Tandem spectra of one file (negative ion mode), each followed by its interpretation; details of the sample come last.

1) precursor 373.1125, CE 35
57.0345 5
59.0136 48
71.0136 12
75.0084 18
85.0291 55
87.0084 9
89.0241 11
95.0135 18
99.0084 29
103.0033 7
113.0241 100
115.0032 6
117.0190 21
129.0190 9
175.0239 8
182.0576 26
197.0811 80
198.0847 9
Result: Likely formula C16H22O10 ([M-H]-, ion C16H21O10-). Confidence 0.99. RT = 4.0 min.
Peak assignments: 57.0345 C3H5O- | 59.0136 C2H3O2- | 71.0136 C3H3O2- | 75.0084 C2H3O3- | 85.0291 C4H5O2- | 87.0084 C3H3O3- | 89.0241 C3H5O3- | 95.0135 C5H3O2- | 99.0084 C4H3O3- | 103.0033 C3H3O4- | 113.0241 C5H5O3- | 115.0032 C4H3O4- | 117.0190 C4H5O4- | 129.0190 C5H5O4- | 175.0239 C6H7O6- | 182.0576 C9H10O4-• | 197.0811 C10H13O4-

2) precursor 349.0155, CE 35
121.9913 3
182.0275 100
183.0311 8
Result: Likely formula C11H14N2O7S2 ([M-H]-, ion C11H13N2O7S2-). Class: Carboxylic acids and derivatives. Confidence 0.99. RT = 4.0 min.
Peak assignments: 182.0275 C8H8NO2S-
Structure candidates for C11H14N2O7S2 [M-H]-, most likely first: CC(=O)Nc1ccc(OS(=O)(=O)O)c(SCC(N)C(=O)O)c1 (in silico) 0.16 | NC(CSC(Cc1ccc(OS(=O)(=O)O)cc1)=NO)C(=O)O (in silico) 0.03 | none of these 0.81

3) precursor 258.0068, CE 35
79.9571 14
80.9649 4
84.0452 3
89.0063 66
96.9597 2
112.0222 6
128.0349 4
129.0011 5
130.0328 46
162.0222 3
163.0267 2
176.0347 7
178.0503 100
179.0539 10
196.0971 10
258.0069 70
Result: Likely formula C9H9NO6S ([M-H]-, ion C9H8NO6S-). Confidence 0.71. RT = 4.0 min.
Peak assignments: 89.0063 C3H5OS- | 112.0222 C5H6NS- | 128.0349 C5H6NO3- | 129.0011 C5H5O2S- | 176.0347 C9H6NO3- loss of H2O3S | 178.0503 C9H8NO3- loss of SO3 | 258.0069 precursor

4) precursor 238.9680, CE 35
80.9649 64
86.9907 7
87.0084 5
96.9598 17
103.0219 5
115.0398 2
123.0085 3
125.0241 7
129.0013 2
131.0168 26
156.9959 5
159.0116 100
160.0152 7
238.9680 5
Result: Likely formula C6H8O6S2 ([M-H]-, ion C6H7O6S2-). Confidence 0.95. RT = 4.1 min.
Peak assignments: 80.9649 HO3S- | 86.9907 C3H3OS- | 87.0084 C3H3O3- | 96.9598 HO4S- | 103.0219 C4H7OS- | 125.0241 C6H5O3- | 131.0168 C5H7O2S- | 156.9959 C6H5O3S- loss of H2O3S | 159.0116 C6H7O3S- loss of SO3 | 238.9680 precursor

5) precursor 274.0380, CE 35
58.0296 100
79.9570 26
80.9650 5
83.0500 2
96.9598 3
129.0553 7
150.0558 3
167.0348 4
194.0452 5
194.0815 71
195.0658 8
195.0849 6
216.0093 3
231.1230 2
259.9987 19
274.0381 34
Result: Likely formula C10H13NO6S ([M-H]-, ion C10H12NO6S-). Confidence 1.00. RT = 4.1 min.
Peak assignments: 58.0296 C2H4NO- | 80.9650 HO3S- | 129.0553 C6H9O3- | 194.0452 C9H8NO4- loss of CH4O2S | 194.0815 C10H12NO3- loss of SO3 | 195.0658 C10H11O4- loss of HNO2S | 274.0381 precursor
Structure candidates for C10H13NO6S [M-H]-, most likely first: COc1cc(CNC(C)=O)ccc1OS(=O)(=O)O (in silico) 0.15 | none of these 0.85

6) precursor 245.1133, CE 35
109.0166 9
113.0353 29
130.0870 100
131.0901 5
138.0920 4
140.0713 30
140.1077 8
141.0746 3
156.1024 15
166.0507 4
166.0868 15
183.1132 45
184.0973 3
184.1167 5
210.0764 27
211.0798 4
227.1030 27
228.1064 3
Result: Likely formula C10H18N2O5 ([M-H]-, ion C10H17N2O5-). Confidence 0.98. RT = 4.1 min.
Peak assignments: 113.0353 C4H5N2O2- | 130.0870 C6H12NO2- | 140.0713 C7H10NO2- | 140.1077 C8H14NO- | 156.1024 C8H14NO2- loss of C2H3NO3 | 166.0868 C9H12NO2- loss of CH5NO3 | 183.1132 C9H15N2O2- loss of CH2O3 | 210.0764 C10H12NO4- loss of H2O + NH3 | 227.1030 C10H15N2O4- loss of H2O
Structure candidates for C10H18N2O5 [M-H]-, most likely first: aspartylleucine, CC(C)CC(NC(=O)C(N)CC(=O)O)C(=O)O 0.16 | Asp-Ile, CCC(C)C(NC(=O)C(N)CC(=O)O)C(=O)O 0.14 | none of these 0.70

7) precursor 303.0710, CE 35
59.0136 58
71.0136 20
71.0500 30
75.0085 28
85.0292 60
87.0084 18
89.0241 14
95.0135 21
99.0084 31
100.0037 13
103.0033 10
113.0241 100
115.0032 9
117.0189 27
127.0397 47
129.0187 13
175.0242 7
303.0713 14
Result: Likely formula C12H16O9 ([M-H]-, ion C12H15O9-). Class: Organooxygen compounds. Confidence 0.99. RT = 4.1 min.
Peak assignments: 59.0136 C2H3O2- | 71.0136 C3H3O2- | 71.0500 C4H7O- | 75.0085 C2H3O3- | 85.0292 C4H5O2- | 87.0084 C3H3O3- | 89.0241 C3H5O3- | 95.0135 C5H3O2- | 99.0084 C4H3O3- | 103.0033 C3H3O4- | 113.0241 C5H5O3- | 115.0032 C4H3O4- | 117.0189 C4H5O4- | 127.0397 C6H7O3- | 129.0187 C5H5O4- | 175.0242 C6H7O6- | 303.0713 precursor
Structure candidates for C12H16O9 [M-H]-, most likely first: CC1=C(OC2OC(C(=O)O)C(O)C(O)C2O)C(=O)C(C)O1 (in silico) 0.16 | none of these 0.84

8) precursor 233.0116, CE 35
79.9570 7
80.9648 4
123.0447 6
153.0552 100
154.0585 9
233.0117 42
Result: Likely formula C8H10O6S ([M-H]-, ion C8H9O6S-). Confidence 0.95. RT = 4.1 min.
Peak assignments: 123.0447 C7H7O2- | 153.0552 C8H9O3- loss of SO3 | 233.0117 precursor
Structure candidates for C8H10O6S [M-H]-, most likely first: (2,6-dimethoxyphenyl)oxidanesulfonic acid, COc1cccc(OC)c1OS(=O)(=O)O 0.19 | (2,3-dimethoxyphenyl) hydrogen sulfate, COc1cccc(OS(=O)(=O)O)c1OC 0.10 | none of these 0.71

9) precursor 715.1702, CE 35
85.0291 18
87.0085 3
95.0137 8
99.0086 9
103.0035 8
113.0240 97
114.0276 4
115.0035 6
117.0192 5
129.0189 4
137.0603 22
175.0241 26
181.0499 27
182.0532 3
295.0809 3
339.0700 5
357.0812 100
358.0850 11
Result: The ion is C30H35O20-. Class: Organooxygen compounds. Confidence 1.00. RT = 4.1 min.
Peak assignments: 85.0291 C4H5O2- | 95.0137 C5H3O2- | 99.0086 C4H3O3- | 103.0035 C3H3O4- | 113.0240 C5H5O3- | 115.0035 C4H3O4- | 117.0192 C4H5O4- | 129.0189 C5H5O4- | 137.0603 C8H9O2- | 175.0241 C6H7O6- | 181.0499 C9H9O4- | 357.0812 C15H17O10-

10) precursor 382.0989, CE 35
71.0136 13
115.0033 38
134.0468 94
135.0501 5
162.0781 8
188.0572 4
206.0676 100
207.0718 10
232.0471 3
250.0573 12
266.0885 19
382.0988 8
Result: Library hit: S-N6-succinyladenosine; C14H17N5O8; [M-H]-; O=C(O)CC(Nc1ncnc2c1ncn2C1OC(CO)C(O)C1O)C(=O)O. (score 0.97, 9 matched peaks). RT = 4.2 min.
Peak assignments: 71.0136 C3H3O2- | 115.0033 C4H3O4- | 134.0468 C5H4N5- deprotonated adenine | 162.0781 C7H8N5- | 188.0572 C8H6N5O- | 206.0676 C8H8N5O2- | 232.0471 C9H6N5O3- | 250.0573 C9H8N5O4- | 266.0885 C10H12N5O4- | 382.0988 precursor

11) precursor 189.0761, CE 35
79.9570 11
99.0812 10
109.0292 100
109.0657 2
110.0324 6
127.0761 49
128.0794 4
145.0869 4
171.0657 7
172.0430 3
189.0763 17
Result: The ion is C8H13O5-. Confidence 1.00. RT = 4.2 min.
Peak assignments: 99.0812 C6H11O- loss of C2H2O4 | 109.0292 C6H5O2- loss of C2H8O3 | 127.0761 C7H11O2- loss of CH2O3 | 145.0869 C7H13O3- loss of CO2 | 171.0657 C8H11O4- loss of H2O | 189.0763 precursor

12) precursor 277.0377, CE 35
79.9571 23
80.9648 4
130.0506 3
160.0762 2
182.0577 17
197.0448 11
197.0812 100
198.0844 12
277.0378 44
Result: Likely formula C10H14O7S ([M-H]-, ion C10H13O7S-). Confidence 0.99. RT = 4.2 min.
Peak assignments: 80.9648 HO3S- | 182.0577 C9H10O4-• | 197.0448 C9H9O5- loss of CH4O2S | 197.0812 C10H13O4- loss of SO3 | 277.0378 precursor

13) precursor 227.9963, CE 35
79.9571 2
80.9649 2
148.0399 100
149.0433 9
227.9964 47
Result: Likely formula C8H7NO5S ([M-H]-, ion C8H6NO5S-). Confidence 1.00. RT = 4.2 min.
Peak assignments: 148.0399 C8H6NO2- loss of SO3 | 227.9964 precursor
Structure candidates for C8H7NO5S [M-H]-, most likely first: (5-hydroxy-1H-indol-6-yl) hydrogen sulfate, O=S(=O)(O)Oc1cc2[nH]ccc2cc1O 0.07 | 5,6-dihydroxyindole-1-sulfonic acid, O=S(=O)(O)n1ccc2cc(O)c(O)cc21 0.05 | O=S(=O)(O)Oc1cc2cc[nH]c2cc1O (in silico) 0.03 | none of these 0.85

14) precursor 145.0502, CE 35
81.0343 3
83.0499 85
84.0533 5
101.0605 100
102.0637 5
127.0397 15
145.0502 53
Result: The ion is C6H9O4-. Class: Fatty Acyls. Confidence 1.00. RT = 4.2 min.
Peak assignments: 83.0499 C5H7O- loss of CH2O3 | 101.0605 C5H9O2- loss of CO2 | 127.0397 C6H7O3- loss of H2O | 145.0502 precursor

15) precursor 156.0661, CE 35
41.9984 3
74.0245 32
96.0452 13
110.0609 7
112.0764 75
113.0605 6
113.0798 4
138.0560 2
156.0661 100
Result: The ion is C7H10NO3-. Confidence 1.00. RT = 4.2 min.
Peak assignments: 74.0245 C2H4NO2- loss of C5H6O | 96.0452 C5H6NO- loss of C2H4O2 | 110.0609 C6H8NO- loss of CH2O2 | 112.0764 C6H10NO- loss of CO2 | 113.0605 C6H9O2- loss of HNCO | 156.0661 precursor

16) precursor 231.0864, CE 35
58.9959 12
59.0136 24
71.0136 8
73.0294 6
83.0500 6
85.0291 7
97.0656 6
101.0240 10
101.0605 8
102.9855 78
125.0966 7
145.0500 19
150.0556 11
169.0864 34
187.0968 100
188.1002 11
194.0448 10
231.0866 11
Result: Likely formula C10H16O6 ([M-H]-, ion C10H15O6-). Confidence 0.98. RT = 4.2 min.
Peak assignments: 59.0136 C2H3O2- | 71.0136 C3H3O2- | 73.0294 C3H5O2- | 83.0500 C5H7O- | 85.0291 C4H5O2- | 97.0656 C6H9O- | 101.0240 C4H5O3- | 101.0605 C5H9O2- | 125.0966 C8H13O- | 145.0500 C6H9O4- loss of C4H6O2 | 169.0864 C9H13O3- loss of CH2O3 | 187.0968 C9H15O4- loss of CO2 | 231.0866 precursor

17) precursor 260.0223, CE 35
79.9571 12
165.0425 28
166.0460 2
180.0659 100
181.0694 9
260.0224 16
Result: The ion is C9H10NO6S-. Confidence 1.00. RT = 4.2 min.
Peak assignments: 165.0425 C8H7NO3-• | 180.0659 C9H10NO3- loss of SO3 | 260.0224 precursor

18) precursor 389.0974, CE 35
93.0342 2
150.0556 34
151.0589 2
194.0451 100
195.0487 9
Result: The ion is C18H17N2O8-. Confidence 1.00. RT = 4.3 min.
Peak assignments: 150.0556 C8H8NO2- | 194.0451 C9H8NO4-

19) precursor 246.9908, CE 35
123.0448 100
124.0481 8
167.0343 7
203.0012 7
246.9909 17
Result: Likely formula C8H8O7S ([M-H]-, ion C8H7O7S-). Confidence 1.00. RT = 4.3 min.
Peak assignments: 123.0448 C7H7O2- | 167.0343 C8H7O4- loss of SO3 | 203.0012 C7H7O5S- loss of CO2 | 246.9909 precursor
Structure candidates for C8H8O7S [M-H]-, most likely first: 2-[4-hydroxy-3-(sulfooxy)phenyl]acetic acid, O=C(O)Cc1ccc(O)c(OS(=O)(=O)O)c1 0.13 | Sulfonyloxydihydroxyphenylacetic acid, O=C(O)Cc1ccc(OS(=O)(=O)O)c(O)c1 0.09 | none of these 0.78

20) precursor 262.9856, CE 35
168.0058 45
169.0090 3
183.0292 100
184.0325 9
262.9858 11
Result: Likely formula C8H8O8S ([M-H]-, ion C8H7O8S-). Class: Benzene and substituted derivatives. Confidence 0.99. RT = 4.3 min.
Peak assignments: 168.0058 C7H4O5-• | 183.0292 C8H7O5- loss of SO3 | 262.9858 precursor
Structure candidates for C8H8O8S [M-H]-, most likely first: 3-hydroxy-5-methoxy-4-(sulfooxy)benzoic acid, COc1cc(C(=O)O)cc(O)c1OS(=O)(=O)O 0.30 | Methylgallic O-sulfate, COc1c(O)cc(C(=O)O)cc1OS(=O)(=O)O 0.19 | 4-hydroxy-3-methoxy-5-sulfooxybenzoic acid, COc1cc(C(=O)O)cc(OS(=O)(=O)O)c1O 0.11 | none of these 0.40

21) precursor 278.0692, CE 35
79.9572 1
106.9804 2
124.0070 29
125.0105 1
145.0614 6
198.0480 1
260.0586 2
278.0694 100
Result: Likely formula C10H17NO6S ([M-H]-, ion C10H16NO6S-). Confidence 0.99. RT = 4.3 min.
Peak assignments: 106.9804 C2H3O3S- | 124.0070 C2H6NO3S- | 260.0586 C10H14NO5S- loss of H2O | 278.0694 precursor

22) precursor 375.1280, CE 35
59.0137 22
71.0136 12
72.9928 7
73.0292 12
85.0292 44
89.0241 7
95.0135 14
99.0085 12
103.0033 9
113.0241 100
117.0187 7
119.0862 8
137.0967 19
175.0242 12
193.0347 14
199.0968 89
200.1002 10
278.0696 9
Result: Likely formula C16H24O10 ([M-H]-, ion C16H23O10-). Confidence 0.97. RT = 4.3 min.
Peak assignments: 59.0137 C2H3O2- | 71.0136 C3H3O2- | 72.9928 C2HO3- | 73.0292 C3H5O2- | 85.0292 C4H5O2- | 89.0241 C3H5O3- | 95.0135 C5H3O2- | 99.0085 C4H3O3- | 103.0033 C3H3O4- | 113.0241 C5H5O3- | 117.0187 C4H5O4- | 119.0862 C9H11- | 137.0967 C9H13O- | 175.0242 C6H7O6- | 193.0347 C6H9O7- | 199.0968 C10H15O4-

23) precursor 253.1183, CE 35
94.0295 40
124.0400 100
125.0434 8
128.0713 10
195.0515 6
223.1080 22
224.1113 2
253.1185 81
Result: Likely formula C12H18N2O4 ([M-H]-, ion C12H17N2O4-). Confidence 0.99. RT = 4.3 min.
Peak assignments: 94.0295 C5H4NO- | 124.0400 C6H6NO2- | 128.0713 C6H10NO2- | 223.1080 C11H15N2O3- loss of CH2O | 253.1185 precursor
Structure candidates for C12H18N2O4 [M-H]-, most likely first: pyrraline, NC(CCCCn1c(C=O)ccc1CO)C(=O)O 0.23 | Pyridosine, Cc1cc(=O)c(O)cn1CCCCC(N)C(=O)O 0.06 | NC(CCCC[n+]1cc([O-])cc(CO)c1)C(=O)O 0.03 | CCCCC(Nn1c(C=O)ccc1CO)C(=O)O 0.03 | none of these 0.65

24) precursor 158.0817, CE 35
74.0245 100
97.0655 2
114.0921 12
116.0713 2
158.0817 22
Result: Likely formula C7H13NO3 ([M-H]-, ion C7H12NO3-). Confidence 0.98. RT = 4.4 min.
Peak assignments: 74.0245 C2H4NO2- loss of C5H8O | 114.0921 C6H12NO- loss of CO2 | 158.0817 precursor
Structure candidates for C7H13NO3 [M-H]-, most likely first: Isovalerylglycine, CC(C)CC(=O)NCC(=O)O 0.08 | Gly-C5:0, CCCCC(=O)NCC(=O)O 0.07 | 2-methylbutyrylglycine, CCC(C)C(=O)NCC(=O)O 0.05 | none of these 0.80

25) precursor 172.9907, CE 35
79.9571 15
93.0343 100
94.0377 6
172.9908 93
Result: Best structure, with high confidence: Phenylsulfate, O=S(=O)(O)Oc1ccccc1 (C6H6O4S, [M-H]-). Class: Organic sulfuric acids and derivatives. Confidence 0.94. RT = 4.4 min.
Peak assignments: 93.0343 C6H5O- loss of SO3 | 172.9908 precursor
Structure candidates for C6H6O4S [M-H]-, most likely first: Phenylsulfate, O=S(=O)(O)Oc1ccccc1 0.94 | none of these 0.06

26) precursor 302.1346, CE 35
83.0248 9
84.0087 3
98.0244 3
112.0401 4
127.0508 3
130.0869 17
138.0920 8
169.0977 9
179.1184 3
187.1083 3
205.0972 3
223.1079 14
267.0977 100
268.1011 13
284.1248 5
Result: Likely formula C12H21N3O6 ([M-H]-, ion C12H20N3O6-). Confidence 1.00. RT = 4.4 min.
Peak assignments: 83.0248 C3H3N2O- | 130.0869 C6H12NO2- | 138.0920 C8H12NO- | 169.0977 C8H13N2O2- | 223.1079 C11H15N2O3- loss of CH5NO3 | 267.0977 C12H15N2O5- loss of H2O + NH3 | 284.1248 C12H18N3O5- loss of H2O
Structure candidates for C12H21N3O6 [M-H]-, most likely first: Asp-Gly-Leu, CC(C)CC(NC(=O)CNC(=O)C(N)CC(=O)O)C(=O)O 0.18 | Asp-Gly-Ile, CCC(C)C(NC(=O)CNC(=O)C(N)CC(=O)O)C(=O)O 0.08 | none of these 0.74

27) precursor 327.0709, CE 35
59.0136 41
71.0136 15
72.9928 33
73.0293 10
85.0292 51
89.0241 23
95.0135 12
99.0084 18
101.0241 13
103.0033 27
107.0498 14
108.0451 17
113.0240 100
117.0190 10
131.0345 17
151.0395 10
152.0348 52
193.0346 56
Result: Likely formula C14H16O9 ([M-H]-, ion C14H15O9-). Confidence 1.00. RT = 4.4 min.
Peak assignments: 59.0136 C2H3O2- | 71.0136 C3H3O2- | 72.9928 C2HO3- | 73.0293 C3H5O2- | 85.0292 C4H5O2- | 89.0241 C3H5O3- | 95.0135 C5H3O2- | 99.0084 C4H3O3- | 101.0241 C4H5O3- | 103.0033 C3H3O4- | 107.0498 C7H7O- | 113.0240 C5H5O3- | 117.0190 C4H5O4- | 131.0345 C5H7O4- | 151.0395 C8H7O3- | 193.0346 C6H9O7-

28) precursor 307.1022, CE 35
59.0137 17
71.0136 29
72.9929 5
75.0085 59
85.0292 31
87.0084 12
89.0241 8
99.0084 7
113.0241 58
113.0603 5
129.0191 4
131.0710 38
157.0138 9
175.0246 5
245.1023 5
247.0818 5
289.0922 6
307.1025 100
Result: Likely formula C12H20O9 ([M-H]-, ion C12H19O9-). Confidence 0.99. RT = 4.4 min.
Peak assignments: 59.0137 C2H3O2- | 71.0136 C3H3O2- | 72.9929 C2HO3- | 75.0085 C2H3O3- | 85.0292 C4H5O2- | 87.0084 C3H3O3- | 89.0241 C3H5O3- | 99.0084 C4H3O3- | 113.0241 C5H5O3- | 113.0603 C6H9O2- | 129.0191 C5H5O4- | 131.0710 C6H11O3- | 157.0138 C6H5O5- | 175.0246 C6H7O6- | 245.1023 C11H17O6- loss of CH2O3 | 247.0818 C10H15O7- loss of C2H4O2 | 289.0922 C12H17O8- loss of H2O | 307.1025 precursor

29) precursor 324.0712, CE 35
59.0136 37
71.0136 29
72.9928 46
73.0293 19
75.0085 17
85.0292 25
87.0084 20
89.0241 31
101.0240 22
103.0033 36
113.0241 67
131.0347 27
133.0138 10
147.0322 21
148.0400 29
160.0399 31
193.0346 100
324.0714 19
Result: Likely formula C14H15NO8 ([M-H]-, ion C14H14NO8-). Confidence 1.00. RT = 4.4 min.
Peak assignments: 59.0136 C2H3O2- | 71.0136 C3H3O2- | 72.9928 C2HO3- | 73.0293 C3H5O2- | 75.0085 C2H3O3- | 85.0292 C4H5O2- | 87.0084 C3H3O3- | 89.0241 C3H5O3- | 101.0240 C4H5O3- | 103.0033 C3H3O4- | 113.0241 C5H5O3- | 131.0347 C5H7O4- | 133.0138 C4H5O5- | 147.0322 C8H5NO2-• | 148.0400 C8H6NO2- | 160.0399 C9H6NO2- | 193.0346 C6H9O7- | 324.0714 precursor

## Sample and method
MS platform: Thermo Orbitrap Exploris 480
Study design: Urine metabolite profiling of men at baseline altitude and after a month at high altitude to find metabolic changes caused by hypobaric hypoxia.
Run details: run type: pooled QC; chromatography: Reversed phase; ACQUITY UPLC HSS C18 (100 x 2.1mm,1.8um); sample source: Solvent Mixture
Project: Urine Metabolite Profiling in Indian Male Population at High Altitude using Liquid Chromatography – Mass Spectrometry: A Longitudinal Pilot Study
